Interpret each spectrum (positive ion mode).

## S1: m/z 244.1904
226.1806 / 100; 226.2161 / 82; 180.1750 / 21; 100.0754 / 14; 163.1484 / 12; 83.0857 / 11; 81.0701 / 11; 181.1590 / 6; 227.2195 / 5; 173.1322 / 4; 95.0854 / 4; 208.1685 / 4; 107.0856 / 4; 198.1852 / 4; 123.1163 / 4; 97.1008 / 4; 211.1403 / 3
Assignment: Ion C13H26NO3+, likely [M+H]+ of C13H25NO3; structure open. RT = 3.0 min.
Candidates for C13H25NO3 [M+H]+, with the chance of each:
9% 13-amino-13-oxotridecanoic acid, NC(=O)CCCCCCCCCCCC(=O)O (in silico)
5% N-Undecanoylglycine, CCCCCCCCCCC(=O)NCC(=O)O
86% something else

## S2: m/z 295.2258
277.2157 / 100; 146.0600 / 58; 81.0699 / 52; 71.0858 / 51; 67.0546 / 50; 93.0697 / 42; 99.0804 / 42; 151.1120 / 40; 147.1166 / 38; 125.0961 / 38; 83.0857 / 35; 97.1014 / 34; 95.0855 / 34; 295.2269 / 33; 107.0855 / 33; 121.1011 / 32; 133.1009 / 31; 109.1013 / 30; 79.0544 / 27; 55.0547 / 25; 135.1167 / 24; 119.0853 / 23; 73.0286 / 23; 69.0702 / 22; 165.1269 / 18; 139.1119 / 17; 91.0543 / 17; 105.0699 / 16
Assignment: Ion formula C18H31O3+; adduct and structure open. RT = 3.1 min

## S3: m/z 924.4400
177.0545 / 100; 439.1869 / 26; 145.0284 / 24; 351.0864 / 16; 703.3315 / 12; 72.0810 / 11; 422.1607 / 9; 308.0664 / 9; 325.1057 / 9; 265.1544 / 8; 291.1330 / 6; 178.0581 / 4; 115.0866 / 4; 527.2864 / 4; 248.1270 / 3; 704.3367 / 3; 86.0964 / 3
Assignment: Unassigned. RT = 3.1 min

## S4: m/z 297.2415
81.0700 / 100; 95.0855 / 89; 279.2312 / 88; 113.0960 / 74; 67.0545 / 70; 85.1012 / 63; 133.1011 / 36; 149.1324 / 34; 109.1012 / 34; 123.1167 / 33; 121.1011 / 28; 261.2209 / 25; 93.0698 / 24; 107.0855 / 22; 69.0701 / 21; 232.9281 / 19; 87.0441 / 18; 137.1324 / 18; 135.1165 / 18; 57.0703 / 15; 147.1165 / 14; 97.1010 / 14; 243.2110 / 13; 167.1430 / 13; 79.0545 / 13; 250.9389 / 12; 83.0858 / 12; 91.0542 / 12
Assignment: Ion formula C18H33O3+; adduct and structure open. RT = 3.1 min

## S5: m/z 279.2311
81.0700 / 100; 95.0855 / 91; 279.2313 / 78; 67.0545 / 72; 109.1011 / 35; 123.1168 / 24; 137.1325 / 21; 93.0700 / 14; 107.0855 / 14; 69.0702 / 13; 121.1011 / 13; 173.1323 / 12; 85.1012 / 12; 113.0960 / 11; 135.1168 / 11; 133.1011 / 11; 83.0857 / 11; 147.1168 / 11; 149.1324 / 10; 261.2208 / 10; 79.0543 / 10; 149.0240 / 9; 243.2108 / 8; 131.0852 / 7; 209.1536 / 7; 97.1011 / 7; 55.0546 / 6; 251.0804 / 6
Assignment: Ion formula C18H31O2+; adduct and structure open. Likely class: Fatty Acyls. May be an in-source fragment. RT = 3.1 min

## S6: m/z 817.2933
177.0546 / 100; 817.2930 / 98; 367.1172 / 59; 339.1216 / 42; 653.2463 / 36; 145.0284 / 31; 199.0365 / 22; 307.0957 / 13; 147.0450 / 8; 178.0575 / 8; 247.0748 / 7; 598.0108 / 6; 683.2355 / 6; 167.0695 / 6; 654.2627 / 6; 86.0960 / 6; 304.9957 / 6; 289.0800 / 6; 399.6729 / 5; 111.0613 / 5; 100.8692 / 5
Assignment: Unassigned. RT = 3.1 min

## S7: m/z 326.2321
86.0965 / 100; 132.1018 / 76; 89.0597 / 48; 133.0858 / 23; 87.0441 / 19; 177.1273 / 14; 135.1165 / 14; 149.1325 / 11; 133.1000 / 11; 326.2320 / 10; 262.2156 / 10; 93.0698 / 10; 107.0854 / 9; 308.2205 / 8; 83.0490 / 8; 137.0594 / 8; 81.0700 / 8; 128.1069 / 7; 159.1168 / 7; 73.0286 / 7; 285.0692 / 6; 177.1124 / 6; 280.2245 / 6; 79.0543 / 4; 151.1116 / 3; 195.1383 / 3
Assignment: Ion formula C18H32NO4+; adduct and structure open. Likely class: Carboxylic acids and derivatives. RT = 3.2 min.
Candidates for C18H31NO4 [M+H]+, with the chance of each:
21% N-<9,10-dihydrojasmonoyl>-(S)-isoleucine, CCCCCC1C(=O)CCC1CC(=O)NC(C(=O)O)C(C)CC
79% something else

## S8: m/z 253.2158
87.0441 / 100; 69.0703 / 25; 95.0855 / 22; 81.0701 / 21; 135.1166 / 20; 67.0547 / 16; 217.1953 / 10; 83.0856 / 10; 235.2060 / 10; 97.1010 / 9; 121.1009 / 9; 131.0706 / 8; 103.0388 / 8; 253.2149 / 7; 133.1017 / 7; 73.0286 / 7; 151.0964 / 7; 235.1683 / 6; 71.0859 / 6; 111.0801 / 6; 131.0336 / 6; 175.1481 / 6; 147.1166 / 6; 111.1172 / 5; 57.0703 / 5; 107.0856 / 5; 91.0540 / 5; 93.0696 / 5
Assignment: Ion formula C16H29O2+; adduct and structure open. RT = 3.2 min

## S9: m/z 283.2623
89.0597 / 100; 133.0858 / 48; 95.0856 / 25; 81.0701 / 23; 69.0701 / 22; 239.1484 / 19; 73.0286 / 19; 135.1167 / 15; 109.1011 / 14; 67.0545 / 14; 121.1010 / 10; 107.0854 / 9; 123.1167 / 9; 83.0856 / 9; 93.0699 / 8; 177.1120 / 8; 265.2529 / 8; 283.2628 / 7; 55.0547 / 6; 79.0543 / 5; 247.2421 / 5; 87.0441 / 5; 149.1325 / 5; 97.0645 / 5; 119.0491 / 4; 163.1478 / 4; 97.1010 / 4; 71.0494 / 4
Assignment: Ion formula C18H35O2+; adduct and structure open. RT = 3.2 min

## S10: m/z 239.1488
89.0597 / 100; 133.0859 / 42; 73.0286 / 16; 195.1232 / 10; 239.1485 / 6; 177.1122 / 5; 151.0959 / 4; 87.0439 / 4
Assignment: Ion formula C10H23O6+; adduct and structure open. Likely class: Organooxygen compounds. RT = 3.2 min

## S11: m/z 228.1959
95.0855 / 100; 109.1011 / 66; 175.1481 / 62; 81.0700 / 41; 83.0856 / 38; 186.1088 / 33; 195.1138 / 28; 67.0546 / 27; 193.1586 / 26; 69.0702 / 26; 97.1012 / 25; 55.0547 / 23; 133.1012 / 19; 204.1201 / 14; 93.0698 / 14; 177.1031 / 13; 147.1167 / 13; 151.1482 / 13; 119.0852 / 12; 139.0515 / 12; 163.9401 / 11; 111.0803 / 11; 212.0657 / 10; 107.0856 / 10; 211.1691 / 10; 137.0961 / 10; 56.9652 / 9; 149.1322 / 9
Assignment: Ion formula C13H26NO2+; adduct and structure open. RT = 3.2 min

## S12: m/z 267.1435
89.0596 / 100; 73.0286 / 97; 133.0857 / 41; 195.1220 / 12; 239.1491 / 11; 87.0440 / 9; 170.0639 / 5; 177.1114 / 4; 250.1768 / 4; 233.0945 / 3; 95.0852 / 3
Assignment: Ion C11H23O7+, likely [M+H]+ of C11H22O7; structure open. RT = 3.3 min.
Candidates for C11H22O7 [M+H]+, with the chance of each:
21% O=COCCOCCOCCOCCOCCO (in silico)
79% something else

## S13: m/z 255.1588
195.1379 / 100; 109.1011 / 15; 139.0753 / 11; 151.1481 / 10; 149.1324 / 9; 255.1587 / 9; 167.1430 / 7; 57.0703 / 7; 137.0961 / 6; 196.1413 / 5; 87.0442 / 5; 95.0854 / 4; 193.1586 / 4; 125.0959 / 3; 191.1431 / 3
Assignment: Ion formula C14H23O4+; adduct and structure open. RT = 3.4 min

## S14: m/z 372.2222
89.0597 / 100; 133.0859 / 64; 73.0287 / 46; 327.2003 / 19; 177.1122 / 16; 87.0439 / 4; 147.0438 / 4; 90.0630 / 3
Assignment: Ion C15H34NO9+, likely [M+NH4]+ of C15H30O9; structure open. Likely class: Carboxylic acids and derivatives. RT = 3.4 min.
Candidates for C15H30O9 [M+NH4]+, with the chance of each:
22% O=COCCOCCOCCOCCOCCOCCOCCO (in silico)
5% O=C(O)CCOCCOCCOCCOCCOCCOCCO
73% something else

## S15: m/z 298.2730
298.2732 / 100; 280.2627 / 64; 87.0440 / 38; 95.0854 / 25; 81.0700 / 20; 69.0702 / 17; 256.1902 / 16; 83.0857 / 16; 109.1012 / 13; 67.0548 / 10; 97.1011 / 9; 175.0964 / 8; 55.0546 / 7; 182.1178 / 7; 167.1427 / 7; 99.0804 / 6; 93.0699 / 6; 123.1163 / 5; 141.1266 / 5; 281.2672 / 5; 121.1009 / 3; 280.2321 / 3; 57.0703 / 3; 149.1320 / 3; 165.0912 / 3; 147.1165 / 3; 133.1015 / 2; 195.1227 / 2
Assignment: Ion formula C18H36NO2+; adduct and structure open. RT = 3.4 min

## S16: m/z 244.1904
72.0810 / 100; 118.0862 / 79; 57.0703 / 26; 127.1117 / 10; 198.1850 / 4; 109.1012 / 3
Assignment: Ion C13H26NO3+, likely [M+H]+ of C13H25NO3; structure open. Likely class: Carboxylic acids and derivatives. RT = 3.5 min.
Candidates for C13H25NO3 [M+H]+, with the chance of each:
43% 2-(octanoylamino)pentanoic acid, CCCCCCCC(=O)NC(CCC)C(=O)O
11% Val-C8:0, CCCCCCCC(=O)NC(C(=O)O)C(C)C
46% something else

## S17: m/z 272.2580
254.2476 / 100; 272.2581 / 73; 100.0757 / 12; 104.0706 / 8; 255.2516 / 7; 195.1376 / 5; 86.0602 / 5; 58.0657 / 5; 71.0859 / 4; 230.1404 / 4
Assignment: Ion C16H34NO2+, likely [M+H]+ of C16H33NO2; structure open. RT = 3.6 min.
Candidates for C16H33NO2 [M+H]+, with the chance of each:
11% CCCCCCCCCCCCN1CCOC(O)C1 (in silico)
89% something else

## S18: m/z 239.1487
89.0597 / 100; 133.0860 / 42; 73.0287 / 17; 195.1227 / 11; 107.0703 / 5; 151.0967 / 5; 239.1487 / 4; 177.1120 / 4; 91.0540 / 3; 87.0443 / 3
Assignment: Ion formula C10H23O6+; adduct and structure open. Likely class: Organooxygen compounds. May be an in-source fragment. RT = 3.6 min

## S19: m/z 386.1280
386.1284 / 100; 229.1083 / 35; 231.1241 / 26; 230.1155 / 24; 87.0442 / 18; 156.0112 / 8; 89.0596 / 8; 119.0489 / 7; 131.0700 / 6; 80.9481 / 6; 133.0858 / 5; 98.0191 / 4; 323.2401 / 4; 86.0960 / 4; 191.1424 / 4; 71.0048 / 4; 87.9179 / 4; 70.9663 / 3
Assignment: Ion C18H20N5O3S+, likely [M+H]+ of C18H19N5O3S; structure open. Likely class: Benzene and substituted derivatives. RT = 3.6 min

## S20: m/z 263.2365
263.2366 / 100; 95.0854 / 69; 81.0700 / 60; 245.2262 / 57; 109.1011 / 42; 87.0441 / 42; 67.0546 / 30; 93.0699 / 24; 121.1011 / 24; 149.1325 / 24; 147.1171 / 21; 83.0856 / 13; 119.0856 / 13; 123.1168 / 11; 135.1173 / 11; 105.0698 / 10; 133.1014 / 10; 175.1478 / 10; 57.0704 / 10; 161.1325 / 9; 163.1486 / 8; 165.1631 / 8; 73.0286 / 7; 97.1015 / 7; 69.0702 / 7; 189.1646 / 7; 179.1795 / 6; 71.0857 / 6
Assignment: Ion formula C18H31O+; adduct and structure open. Likely class: Fatty Acyls. RT = 3.7 min

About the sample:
Source given for the study: environmental samples
Instrument: Q Exactive
Preparation in this study: C18 reversed-phase UHPLC on a Thermo Q Exactive, positive-mode data-dependent LC-MS/MS.
Sample: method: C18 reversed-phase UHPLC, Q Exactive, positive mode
Title: EMP 500 Metabolomics
